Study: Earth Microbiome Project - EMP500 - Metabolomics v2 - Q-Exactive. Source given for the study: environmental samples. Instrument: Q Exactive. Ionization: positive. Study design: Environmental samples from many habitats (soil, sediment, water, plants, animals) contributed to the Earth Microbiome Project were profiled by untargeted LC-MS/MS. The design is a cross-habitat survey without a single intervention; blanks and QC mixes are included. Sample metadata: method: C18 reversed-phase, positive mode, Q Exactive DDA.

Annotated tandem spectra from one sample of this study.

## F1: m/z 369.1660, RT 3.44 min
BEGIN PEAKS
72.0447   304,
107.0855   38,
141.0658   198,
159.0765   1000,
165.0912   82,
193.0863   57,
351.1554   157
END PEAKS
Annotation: C17H25N2O7+; most likely C17H24N2O7 as [M+H]+. No structure assigned. Class: Carboxylic acids and derivatives.
Fragment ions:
- 72.0447 C3H6NO+
- 141.0658 C6H9N2O2+
- 159.0765 C6H11N2O3+
- 165.0912 C10H13O2+
- 193.0863 C11H13O3+
- 351.1554 C17H23N2O6+ loss of H2O

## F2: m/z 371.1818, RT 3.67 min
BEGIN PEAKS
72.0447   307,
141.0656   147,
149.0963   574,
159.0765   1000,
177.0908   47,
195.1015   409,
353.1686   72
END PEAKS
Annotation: C17H27N2O7+; most likely C17H26N2O7 as [M+H]+. No structure assigned.
Fragment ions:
- 72.0447 C3H6NO+
- 141.0656 C6H9N2O2+
- 149.0963 C10H13O+
- 159.0765 C6H11N2O3+
- 177.0908 C11H13O2+
- 195.1015 C11H15O3+

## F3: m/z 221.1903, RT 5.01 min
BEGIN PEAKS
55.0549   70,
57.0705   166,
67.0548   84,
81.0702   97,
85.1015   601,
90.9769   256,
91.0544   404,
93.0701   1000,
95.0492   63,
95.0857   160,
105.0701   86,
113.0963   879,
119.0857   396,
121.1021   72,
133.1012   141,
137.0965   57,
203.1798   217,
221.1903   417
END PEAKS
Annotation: Composition C15H25O+; not identified further.
Fragment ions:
- 55.0549 C4H7+
- 57.0705 C4H9+
- 67.0548 C5H7+
- 81.0702 C6H9+
- 85.1015 C6H13+
- 91.0544 C7H7+
- 93.0701 C7H9+
- 95.0492 C6H7O+
- 95.0857 C7H11+
- 105.0701 C8H9+
- 113.0963 C7H13O+
- 119.0857 C9H11+
- 121.1021 C9H13+
- 133.1012 C10H13+ loss of C5H12O
- 137.0965 C9H13O+ loss of C6H12
- 203.1798 C15H23+ loss of H2O
- 221.1903 C15H25O+ precursor

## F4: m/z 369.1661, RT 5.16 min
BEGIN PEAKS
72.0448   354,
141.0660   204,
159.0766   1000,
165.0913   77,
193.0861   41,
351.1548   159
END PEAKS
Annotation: C17H25N2O7+; most likely C17H24N2O7 as [M+H]+. No structure assigned. Class: Carboxylic acids and derivatives.
Fragment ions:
- 72.0448 C3H6NO+
- 141.0660 C6H9N2O2+
- 159.0766 C6H11N2O3+
- 165.0913 C10H13O2+
- 193.0861 C11H13O3+
- 351.1548 C17H23N2O6+ loss of H2O

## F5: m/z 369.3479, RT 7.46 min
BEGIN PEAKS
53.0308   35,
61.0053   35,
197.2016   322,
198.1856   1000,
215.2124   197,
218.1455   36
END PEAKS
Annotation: C22H45N2O2+; most likely C22H44N2O2 as [M+H]+. No structure assigned.
Ranked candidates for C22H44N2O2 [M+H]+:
- N-[2-(decanoylamino)ethyl]decanamide, CCCCCCCCCC(=O)NCCNC(=O)CCCCCCCCC 35%
- something else 65%
Fragment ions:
- 197.2016 C12H25N2+
- 198.1856 C12H24NO+
- 215.2124 C12H27N2O+
